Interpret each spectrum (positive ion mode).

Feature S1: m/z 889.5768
{"peaks": [[151.1481,5,"C11H19+"],[267.2677,7,"C18H35O+"],[283.0228,7],[341.3086,14],[627.5324,10,"C41H71O4+"],[628.5422,9],[629.5522,100,"C41H73O4+"],[630.5494,39],[631.5640,15,"C41H75O4+"]]}
What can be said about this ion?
Lipid PI 38:3 (C47H85O13P, [M+H]+); chains and positions are not fixed. Estimated probability 0.94. It comes off at 8.1 min.

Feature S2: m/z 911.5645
{"peaks": [[146.9866,4],[283.0194,100,"C6H13NaO9P+"],[284.0184,9],[629.5488,13],[631.5613,5,"C39H76NaO4+"],[651.5299,5],[652.5442,4],[782.5562,4],[909.5360,6],[911.5623,24,"precursor"]]}
Best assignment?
C47H85NaO13P+; most likely C47H85O13P as [M+Na]+. No structure assigned. Estimated probability 0.96. It comes off at 8.3 min.

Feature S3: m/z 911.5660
{"peaks": [[146.9841,8,"C4H4O4P+"],[283.0209,100],[284.0249,7],[341.3017,5],[629.5519,13,"C41H73O4+"],[649.5171,5],[651.5446,4,"C38H77NaO4P+"],[782.5627,8],[911.5604,38,"precursor"]]}
Which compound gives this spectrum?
C47H85NaO13P+; most likely C47H85O13P as [M+Na]+. No structure assigned. Estimated probability 0.94. It comes off at 8.4 min.

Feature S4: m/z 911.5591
{"peaks": [[109.1018,2],[146.9810,5,"C2H5NaO4P+"],[184.0735,3],[203.0516,3],[283.0199,100,"C6H13NaO9P+"],[284.0224,5],[285.0258,4],[305.9785,5],[443.2528,3],[504.3490,2],[629.5529,13,"C41H73O4+"],[630.5589,4],[651.5272,3],[652.5276,4],[782.5746,8],[808.5754,3],[909.5545,4],[911.5611,29]]}
Identity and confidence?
Lipid PI 38:3 (C47H85O13P, [M+Na]+); chains and positions are not fixed. Estimated probability 0.92. It comes off at 9.0 min.

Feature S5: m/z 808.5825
{"peaks": [[86.0975,7],[125.0005,2],[146.9822,52,"C2H5NaO4P+"],[184.0741,100],[185.0764,5],[207.9999,10],[465.2399,3],[603.5349,19],[604.5408,8],[605.5503,4],[625.5161,41],[626.5225,23,"C35H74NNaO4P+"],[627.5264,8],[749.5108,44,"C41H75NaO8P+ (loss of C3H9N)"],[750.5096,22],[751.5234,6,"C41H77NaO8P+ (loss of C3H7N)"],[752.5201,3],[808.5850,62,"precursor"]]}
What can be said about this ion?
Ion formula C44H84NNaO8P+; adduct and structure open. Likely class: Glycerophospholipids. Another ion of the same compound would help confirm this. Estimated probability 0.94. It comes off at 9.0 min.

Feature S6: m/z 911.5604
{"peaks": [[146.9833,4,"C4H4O4P+"],[283.0199,100,"C6H13NaO9P+"],[284.0218,9],[285.0239,3],[305.9809,13],[306.9812,4],[341.3122,4],[443.2590,3],[599.5028,3],[600.4963,3],[629.5550,14],[630.5536,8],[651.5376,6,"C43H71O4+"],[652.5424,5],[655.5664,3],[723.4939,4],[782.5609,6],[783.5598,3],[809.6150,3],[908.5084,4],[909.5038,4],[909.5639,4],[911.5650,24,"precursor"]]}
Which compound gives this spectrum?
C47H85NaO13P+; most likely C47H85O13P as [M+Na]+. No structure assigned. Likely class: Glycerophospholipids. Estimated probability 0.90. It comes off at 9.1 min.

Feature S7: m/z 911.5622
{"peaks": [[146.9804,3],[184.0726,11,"C9H12O4+•"],[203.0537,3],[283.0197,100,"C6H13NaO9P+"],[284.0224,11],[305.9809,47],[306.9813,7],[307.9764,5],[341.3050,4],[629.5452,11],[630.5543,8],[649.5159,3],[651.5378,13,"C43H71O4+"],[652.5327,3],[655.5527,5,"C39H75O7+"],[656.5714,3],[744.5914,2],[766.5685,3],[767.5763,4],[782.5764,4],[908.5085,21],[909.5124,10],[911.5574,31,"precursor"]]}
Annotation?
C47H85NaO13P+; most likely C47H85O13P as [M+Na]+. No structure assigned. Estimated probability 0.91. It comes off at 9.5 min.

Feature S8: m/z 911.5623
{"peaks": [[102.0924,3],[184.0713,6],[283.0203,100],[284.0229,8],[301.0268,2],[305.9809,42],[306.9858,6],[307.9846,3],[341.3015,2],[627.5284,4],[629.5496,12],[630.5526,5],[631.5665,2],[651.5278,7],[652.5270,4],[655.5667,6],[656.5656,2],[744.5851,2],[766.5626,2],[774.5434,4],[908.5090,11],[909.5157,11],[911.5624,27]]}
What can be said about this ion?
C47H85NaO13P+; most likely C47H85O13P as [M+Na]+. No structure assigned. Likely class: Glycerophospholipids. Estimated probability 0.92. It comes off at 9.6 min.

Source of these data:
Mass spectrometer: maXis
Sample: blank injection
Study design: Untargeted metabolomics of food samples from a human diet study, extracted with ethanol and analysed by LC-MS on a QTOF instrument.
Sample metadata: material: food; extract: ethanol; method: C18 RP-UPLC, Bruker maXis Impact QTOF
Data set: ONR - Human Diet - QTOF
